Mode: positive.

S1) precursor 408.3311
71.0856   100 C5H11+
163.0965   98 C7H15O4+
57.0701   77 C4H9+
85.1012   62 C6H13+
103.0390   56 C4H7O3+
87.0441   40 C4H7O2+
209.1018   25 C8H17O6+ (loss of C13H29N)
191.0915   24 C8H15O5+
59.0493   23 C3H7O+
89.0597   20
77.0598   14 C3H9O2+
103.0753   13 C5H11O2+
99.1168   12 C7H15+
107.0703   8 C4H11O3+
111.1169   8 C8H15+
113.1325   7 C8H17+
69.0699   6 C5H9+
133.0858   6
208.0691   6
147.1017   6 C7H15O3+
127.1482   5 C9H19+
97.1013   5 C7H13+
147.0654   4 C6H11O4+
109.1013   3
151.0962   3
119.0703   3
131.0702   3
165.1124   2
301.6720   2
121.0497   2
125.1326   2
83.0855   2
70.9169   2
390.2458   2
73.9085   2
303.1353   2
-> C21H46NO6+; most likely C21H42O6 as [M+NH4]+. No structure assigned. Likely class: Carboxylic acids and derivatives. Elutes at 1229 s.
Structure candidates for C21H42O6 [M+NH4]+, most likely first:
2-[2-[2-(2-tridecoxyethoxy)ethoxy]ethoxy]acetic acid, CCCCCCCCCCCCCOCCOCCOCCOCC(=O)O: 30%
something else: 70%

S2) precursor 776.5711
89.0597   100 C4H9O2+
133.0859   41 C6H13O3+
71.0856   25 C5H11+
57.0701   25 C4H9+
85.1012   18 C6H13+
87.0441   11 C4H7O2+
73.0648   10 C4H9O+
117.0910   8 C6H13O2+
177.1122   8 C8H17O4+
99.1168   4
97.1012   2
113.1325   2
131.0701   2
107.0703   2
121.0862   2
83.0854   2
111.1168   2
69.0700   2
59.0493   2
169.1949   1
91.0754   1
207.9807   1
127.1481   1
-> C38H82NO14+; most likely C38H78O14 as [M+NH4]+. No structure assigned. Likely class: Organooxygen compounds. Elutes at 1239 s.
Structure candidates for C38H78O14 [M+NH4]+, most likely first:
CCCCCCCCCCCCOCCOCCOCCOCCOCCOCCOCCOCCOCCOCCOCCOCCOCCO: 47%
something else: 53%

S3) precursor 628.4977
89.0597   100 C4H9O2+
59.0493   99 C3H7O+
71.0855   81 C5H11+
57.0700   69 C4H9+
85.1012   60 C6H13+
133.0859   57 C6H13O3+
103.0389   47 C4H7O3+
117.0910   36 C6H13O2+
87.0441   24 C4H7O2+
73.0648   17 C4H9O+
177.1120   16 C8H17O4+
57.0336   14 C3H5O+
99.1167   13 C7H15+
103.0753   10 C5H11O2+
357.1463   8
115.0754   8 C6H11O2+
97.1012   8 C7H13+
83.0854   7 C6H11+
113.1324   7 C8H17+
131.0702   6 C6H11O3+
69.0699   6 C5H9+
175.1327   6 C9H19O3+
127.1480   6 C9H19+
111.1170   6 C8H15+
175.0967   5 C8H15O4+
147.0653   5 C6H11O4+
183.2107   5 C13H27+
99.0805   4 C6H11O+
147.1015   4
121.0860   3
107.0703   3
129.0910   3
161.1171   3
60.0527   3
101.0596   2
141.1637   2
-> C32H70NO10+; most likely C32H66O10 as [M+NH4]+. No structure assigned. Likely class: Organooxygen compounds. Elutes at 1247 s.
Structure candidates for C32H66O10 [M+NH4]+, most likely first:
CCCCCCCCCCOCC(C)OCC(C)OCC(C)OCC(C)OCCOCCOCCOCCOCCO (in silico): 17%
something else: 83%

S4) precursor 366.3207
89.0597   100
133.0859   70
195.1226   57 C8H19O5+ (loss of C11H25N)
71.0855   43 C5H11+
85.1012   38 C6H13+
240.0272   35
57.0701   35 C4H9+
151.0966   26 C6H15O4+
107.0703   13 C4H11O3+
207.9083   12
177.1123   9
99.1170   7 C7H15+
59.0493   6 C3H7O+
209.1382   5 C9H21O5+ (loss of C10H23N)
284.2937   4 C18H38NO+ (loss of CH6O4)
301.6759   4
103.0753   3
141.1636   3
179.8035   3
206.1169   3
229.1853   3
220.7775   3
61.9717   3
83.0858   3
-> C19H44NO5+; most likely C19H40O5 as [M+NH4]+. No structure assigned. Likely class: Organooxygen compounds. Elutes at 1209 s.
Structure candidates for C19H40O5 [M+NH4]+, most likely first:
2-[2-[2-(2-undecoxyethoxy)ethoxy]ethoxy]ethanol, CCCCCCCCCCCOCCOCCOCCOCCO: 50%
2-[2-[2-[2-(9-methyldecoxy)ethoxy]ethoxy]ethoxy]ethanol, CC(C)CCCCCCCCOCCOCCOCCOCCO: 4%
something else: 46%

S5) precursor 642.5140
71.0855   100 C5H11+
57.0700   89 C4H9+
89.0597   72 C4H9O2+
85.1012   71 C6H13+
133.0859   38 C6H13O3+
117.0909   18 C6H13O2+
73.0647   14 C4H9O+
177.1121   14 C8H17O4+
99.1169   14 C7H15+
59.0493   14 C3H7O+
87.0441   13 C4H7O2+
69.0699   9 C5H9+
113.1324   9 C8H17+
111.1168   9 C8H15+
240.0278   7
83.0855   6 C6H11+
97.1012   6 C7H13+
371.1616   6
127.1479   6 C9H19+
103.0389   5 C4H7O3+
131.0703   3
125.1324   3
117.0545   3
129.0910   3
357.1472   3
131.1065   3
87.0803   3
103.0754   3
107.0701   2
141.1638   2
55.0543   2
175.0966   2
57.0336   2
135.1013   2
91.0755   2
303.1881   2
-> C33H72NO10+; most likely C33H68O10 as [M+NH4]+. No structure assigned. Likely class: Organooxygen compounds. Elutes at 1246 s.
Structure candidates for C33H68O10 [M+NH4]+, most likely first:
CCCCCCCCCCCCCCCOCCOCCOCCOCCOCCOCCOCCOCCOCCO: 30%
something else: 70%

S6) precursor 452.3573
103.0389   100 C4H7O3+
71.0855   82 C5H11+
57.0700   70 C4H9+
85.1012   49 C6H13+
133.0858   48 C6H13O3+
89.0597   40 C4H9O2+
103.0753   40 C5H11O2+
207.1227   35 C9H19O5+
121.0859   32 C5H13O3+
131.0702   23 C6H11O3+
59.0492   20 C3H7O+
87.0441   16 C4H7O2+
147.0651   14 C6H11O4+
253.1279   11 C10H21O7+ (loss of C13H29N)
111.1168   9 C8H15+
99.1167   8 C7H15+
235.1170   8 C10H19O6+
113.1325   8 C8H17+
147.1014   5 C7H15O3+
69.0699   5 C5H9+
163.0963   5 C7H15O4+
83.0855   5 C6H11+
151.0964   4 C6H15O4+
127.1482   4 C9H19+
97.1011   4 C7H13+
119.0703   4
177.1119   3
107.0704   3
195.1226   3
125.1323   3
117.0910   3
212.2077   2
103.9722   1
77.1064   1
73.0650   1
200.8048   1
-> C23H50NO7+; most likely C23H46O7 as [M+NH4]+. No structure assigned. Likely class: Carboxylic acids and derivatives. Elutes at 1231 s.
Structure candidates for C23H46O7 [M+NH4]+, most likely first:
CCCCCCCCCCCCCOCCOCCOCCOCCOCC(=O)O: 30%
CCCCCCCCCCCCCOC(=O)COCCOCCOCCOCCO: 18%
something else: 52%

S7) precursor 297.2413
183.1380   100 C11H19O2+ (loss of C7H14O)
283.0302   54
95.0854   30 C7H11+
109.1012   29 C8H13+ (loss of C10H20O3)
251.2368   28 C17H31O+ (loss of CH2O2)
81.0699   28 C6H9+
279.2101   27
123.1168   26 C9H15+ (loss of C9H18O3)
169.1591   23 C11H21O+ (loss of C7H12O2)
281.0510   20
97.1011   19 C7H13+
121.1012   17 C9H13+ (loss of C9H20O3)
251.1788   16
269.1893   16
279.1742   16
145.1013   15 C11H13+ (loss of C7H20O3)
83.0854   15 C6H11+
69.0699   15 C5H9+
159.1167   14 C12H15+ (loss of C6H18O3)
135.1167   13 C10H15+ (loss of C8H18O3)
183.1170   13
57.0700   13 C4H9+
107.0854   12 C8H11+ (loss of C10H22O3)
141.1273   12 C9H17O+ (loss of C9H16O2)
149.1323   12 C11H17+ (loss of C7H16O3)
153.1274   11 C10H17O+ (loss of C8H16O2)
195.1170   10
163.1482   10 C12H19+ (loss of C6H14O3)
241.1219   10
137.1328   10 C10H17+ (loss of C8H16O3)
239.1791   10
209.1325   10
67.0543   9 C5H7+
139.1118   9 C9H15O+ (loss of C9H18O2)
147.1165   8 C11H15+ (loss of C7H18O3)
133.1011   8 C10H13+ (loss of C8H20O3)
-> Ion formula C18H33O3+; adduct and structure open. Elutes at 1197 s.

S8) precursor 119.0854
119.0855   100 C9H11+ (precursor)
91.0543   46 C7H7+ (loss of C2H4)
117.0698   12
104.9638   3
-> Ion formula C9H11+; adduct and structure open. May be an in-source fragment. Elutes at 1194 s.

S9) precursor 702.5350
89.0597   100 C4H9O2+
133.0859   54 C6H13O3+
71.0856   40 C5H11+
57.0700   38 C4H9+
103.0390   31 C4H7O3+
85.1012   29 C6H13+
59.0493   13 C3H7O+
87.0441   13 C4H7O2+
117.0910   12 C6H13O2+
177.1121   12 C8H17O4+
73.0648   8 C4H9O+
131.0702   5 C6H11O3+
99.1168   5 C7H15+
113.1325   3
97.1011   3
147.0653   3
226.9516   3
111.1168   3
103.0754   3
69.0699   3
121.0859   3
127.1481   2
83.0855   2
57.0337   2
125.1325   1
107.0702   1
135.1015   1
115.0755   1
175.0966   1
91.0753   1
183.2111   1
58.0653   1
-> C35H76NO12+; most likely C35H72O12 as [M+NH4]+. No structure assigned. Likely class: Organooxygen compounds. Elutes at 1241 s.
Structure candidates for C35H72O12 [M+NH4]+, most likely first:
CCCCCCCCCCCCCOCCOCCOCCOCCOCCOCCOCCOCCOCCOCCOCCO: 30%
CC(C)CCCCCCCCCCOCCOCCOCCOCCOCCOCCOCCOCCOCCOCCOCCO: 8%
something else: 62%

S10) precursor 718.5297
89.0597   100 C4H9O2+
133.0859   52 C6H13O3+
71.0856   27 C5H11+
85.1012   27 C6H13+
57.0701   24 C4H9+
87.0441   11 C4H7O2+
177.1122   9 C8H17O4+
59.0493   7 C3H7O+
117.0910   5 C6H13O2+
99.1169   4 C7H15+
73.0649   4 C4H9O+
131.0703   3
121.0861   2
107.0703   2
103.0754   2
155.1794   2
97.1011   2
141.1637   1
113.1326   1
69.0700   1
83.0855   1
301.6732   1
-> C35H76NO13+; most likely C35H72O13 as [M+NH4]+. No structure assigned. Likely class: Organooxygen compounds. Elutes at 1207 s.
Structure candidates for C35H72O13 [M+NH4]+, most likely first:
CCCCCCCCCCCOCCOCCOCCOCCOCCOCCOCCOCCOCCOCCOCCOCCO: 48%
something else: 52%

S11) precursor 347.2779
57.0700   100 C4H9+
71.0855   85 C5H11+
103.0389   34 C4H7O3+
85.1011   25 C6H13+
119.0701   19 C5H11O3+
87.0440   14 C4H7O2+
103.0752   12 C5H11O2+
107.0701   10 C4H11O3+
329.2461   8
95.0855   7 C7H11+
69.0699   7 C5H9+
109.1012   6 C8H13+
147.0652   6 C6H11O4+
89.0596   5
311.2380   5
99.1169   5 C7H15+
59.0493   4 C3H7O+
121.1014   4 C9H13+
81.0700   4
207.9212   4
123.1169   4
315.1937   3
207.9326   3
135.1167   3
173.1325   3
83.0855   3
301.6922   3
329.2094   3
175.1481   3
119.0856   2
159.1169   2
-> C19H39O5+; most likely C19H38O5 as [M+H]+. No structure assigned. Elutes at 1214 s.
Structure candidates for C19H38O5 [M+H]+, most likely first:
2-[2-(2-tridecoxyethoxy)ethoxy]acetic acid, CCCCCCCCCCCCCOCCOCCOCC(=O)O: 48%
something else: 52%

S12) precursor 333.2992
89.0597   100
57.0700   96 C4H9+
71.0855   89 C5H11+
85.1012   53 C6H13+
151.0965   32 C6H15O4+ (loss of C13H26)
133.0860   13
315.2316   8
95.0856   7 C7H11+
109.1012   6 C8H13+
69.0699   6 C5H9+
121.1010   6 C9H13+
81.0698   6 C6H9+
99.1169   5 C7H15+
107.0857   5 C8H11+
147.1167   5 C11H15+ (loss of C8H26O4)
135.1167   4 C10H15+ (loss of C9H26O4)
83.0856   4 C6H11+
275.0079   4
62.9819   4
137.1324   4
175.1480   4
107.0701   3
59.0494   3
123.1166   3
119.0856   3
133.1012   3
161.1326   3
248.8062   3
93.0698   3
208.2264   3
301.2142   3
319.2547   3
270.2535   3
247.0677   3
149.1322   3
54.9491   2
-> C19H41O4+; most likely C19H40O4 as [M+H]+. No structure assigned. Likely class: Organooxygen compounds. Elutes at 1240 s.
Structure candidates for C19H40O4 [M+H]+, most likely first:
2-[2-(2-tridecoxyethoxy)ethoxy]ethanol, CCCCCCCCCCCCCOCCOCCOCCO: 61%
2-[2-[2-(11-methyldodecoxy)ethoxy]ethoxy]ethanol, CC(C)CCCCCCCCCCOCCOCCOCCO: 4%
something else: 35%

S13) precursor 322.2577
103.0390   100 C4H7O3+
119.0703   95 C5H11O3+
107.0702   48 C4H11O3+
87.0441   42 C4H7O2+
147.0651   42 C6H11O4+ (loss of C10H25NO)
85.1012   34 C6H13+
165.0758   26 C6H13O5+ (loss of C10H23N)
71.0855   26 C5H11+
57.0700   26 C4H9+
89.0597   16 C4H9O2+
95.0854   9 C7H11+
304.2349   6
276.1814   6
304.1787   5
109.1013   5 C8H13+
137.1323   4 C10H17+ (loss of C6H19NO5)
304.7992   4
214.7672   4
148.8767   4
177.2036   4
249.1233   4
112.1330   4
81.9600   4
110.1044   4
53.9941   4
-> C16H36NO5+; most likely C16H32O5 as [M+NH4]+. No structure assigned. Elutes at 1174 s.
Structure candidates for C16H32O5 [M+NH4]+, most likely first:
2-[2-(2-decoxyethoxy)ethoxy]acetic acid, CCCCCCCCCCOCCOCCOCC(=O)O (in silico): 13%
something else: 87%

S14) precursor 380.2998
163.0964   100 C7H15O4+
87.0441   48 C4H7O2+
103.0389   45 C4H7O3+
71.0855   44 C5H11+
85.1012   43 C6H13+
57.0701   42 C4H9+
89.0597   27 C4H9O2+
59.0493   21 C3H7O+
191.0915   17 C8H15O5+ (loss of C11H27NO)
209.1020   15 C8H17O6+ (loss of C11H25N)
107.0703   14 C4H11O3+
77.0597   13 C3H9O2+
119.0704   13 C5H11O3+
207.8013   13
312.1283   12
133.0858   12 C6H13O3+
147.0651   12 C6H11O4+
103.0756   9 C5H11O2+
165.0755   9 C6H13O5+
195.1223   8 C8H19O5+ (loss of C11H23NO)
362.2184   8
99.1167   6 C7H15+
142.9389   6
207.7900   6
166.9402   5
301.6932   5
83.0855   5 C6H11+
277.8277   5
292.9194   4
266.9104   4
260.9099   4
-> C19H42NO6+; most likely C19H38O6 as [M+NH4]+. No structure assigned. Likely class: Carboxylic acids and derivatives. Elutes at 1206 s.
Structure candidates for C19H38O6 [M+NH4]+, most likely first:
2-[2-[2-(2-undecoxyethoxy)ethoxy]ethoxy]acetic acid, CCCCCCCCCCCOCCOCCOCCOCC(=O)O: 41%
something else: 59%

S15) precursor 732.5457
89.0597   100 C4H9O2+
133.0859   40 C6H13O3+
71.0855   27 C5H11+
57.0700   26 C4H9+
85.1012   21 C6H13+
87.0441   11 C4H7O2+
73.0648   11 C4H9O+
177.1121   9 C8H17O4+
117.0910   8 C6H13O2+
99.1169   5 C7H15+
59.0493   4 C3H7O+
97.1012   3
113.1326   2
69.0699   2
107.0703   2
131.0703   2
83.0854   2
111.1168   2
121.0861   2
169.1949   2
91.0755   1
135.1013   1
127.1481   1
-> C36H78NO13+; most likely C36H74O13 as [M+NH4]+. No structure assigned. Likely class: Organooxygen compounds. Elutes at 1240 s.
Structure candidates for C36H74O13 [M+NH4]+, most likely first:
CCCCCCCCCCCCOCCOCCOCCOCCOCCOCCOCCOCCOCCOCCOCCOCCO: 46%
something else: 54%

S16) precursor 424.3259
103.0390   100 C4H7O3+
89.0597   81 C4H9O2+
133.0860   73 C6H13O3+
71.0856   69 C5H11+
85.1012   63 C6H13+
57.0700   59 C4H9+
207.1228   41 C9H19O5+
121.0860   38 C5H13O3+
163.0965   31 C7H15O4+
131.0703   31 C6H11O3+
87.0441   22 C4H7O2+
103.0754   18 C5H11O2+
147.0652   18 C6H11O4+
59.0493   17 C3H7O+
253.1278   11 C10H21O7+ (loss of C11H25N)
99.1168   11 C7H15+
151.0965   10 C6H15O4+
107.0703   8 C4H11O3+
239.1483   8 C10H23O6+ (loss of C11H23NO)
208.9219   7
235.1165   7
208.9334   6
240.0275   6
141.1632   6 C10H21+
95.0855   6 C7H11+
406.2404   5
77.0597   5 C3H9O2+
209.1022   5 C8H17O6+
69.0698   5 C5H9+
83.0855   5 C6H11+
191.0914   5 C8H15O5+
177.1118   4 C8H17O4+
119.0702   4 C5H11O3+
328.9226   4
265.8260   3
248.9417   3
-> C21H46NO7+; most likely C21H42O7 as [M+NH4]+. No structure assigned. Elutes at 1207 s.
Structure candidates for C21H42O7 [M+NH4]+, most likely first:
CCCCCCCCCCCOCCOCCOCCOCCOCC(=O)O: 50%
something else: 50%

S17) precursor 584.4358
103.0390   100 C4H7O3+
71.0856   97 C5H11+
89.0597   96 C4H9O2+
57.0701   74 C4H9+
85.1012   65 C6H13+
133.0859   56 C6H13O3+
87.0441   23 C4H7O2+
177.1121   18 C8H17O4+
103.0754   17 C5H11O2+
59.0493   16 C3H7O+
99.1169   16 C7H15+
131.0704   13 C6H11O3+
117.0911   11 C6H13O2+
147.0651   10 C6H11O4+
73.0649   10 C4H9O+
113.1325   8 C8H17+
147.1017   7 C7H15O3+
111.1169   6 C8H15+
83.0855   6 C6H11+
69.0699   6 C5H9+
121.0860   5 C5H13O3+
127.1481   5 C9H19+
175.0966   5 C8H15O4+
208.0564   5
97.1012   5 C7H13+
107.0703   4
163.0965   4
141.1640   3
125.1327   3
240.0281   2
191.0917   2
207.1229   2
87.0806   2
183.2110   2
135.1016   2
131.1068   2
-> C29H62NO10+; most likely C29H58O10 as [M+NH4]+. No structure assigned. Likely class: Carboxylic acids and derivatives. Elutes at 1237 s.
Structure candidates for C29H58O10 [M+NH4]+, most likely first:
CCCCCCCCCCCCCOCCOCCOCCOCCOCCOCCOCCOCC(=O)O: 50%
something else: 50%

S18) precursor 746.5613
89.0597   100 C4H9O2+
133.0859   53 C6H13O3+
71.0856   37 C5H11+
57.0700   33 C4H9+
85.1012   25 C6H13+
87.0441   12 C4H7O2+
177.1121   11 C8H17O4+
117.0910   8 C6H13O2+
73.0647   7 C4H9O+
99.1167   5 C7H15+
59.0493   4 C3H7O+
69.0699   4
131.0703   3
113.1325   3
111.1168   3
127.1482   2
107.0703   2
688.3953   2
83.0855   2
175.0966   2
97.1012   2
121.0859   2
125.1327   1
103.0390   1
91.0754   1
141.1640   1
-> C37H80NO13+; most likely C37H76O13 as [M+NH4]+. No structure assigned. Likely class: Organooxygen compounds. Elutes at 1233 s.
Structure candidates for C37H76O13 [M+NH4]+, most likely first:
CCCCCCCCCCCCCOCCOCCOCCOCCOCCOCCOCCOCCOCCOCCOCCOCCO: 30%
CC(C)CCCCCCCCCCOCCOCCOCCOCCOCCOCCOCCOCCOCCOCCOCCOCCO: 6%
something else: 64%

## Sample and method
Instrument: Q Exactive HF
Extract: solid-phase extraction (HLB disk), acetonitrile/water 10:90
Setting: river, Luxembourg monitoring
Method: LC-HRMS Q Exactive HF, positive mode
Material: river surface water
Study: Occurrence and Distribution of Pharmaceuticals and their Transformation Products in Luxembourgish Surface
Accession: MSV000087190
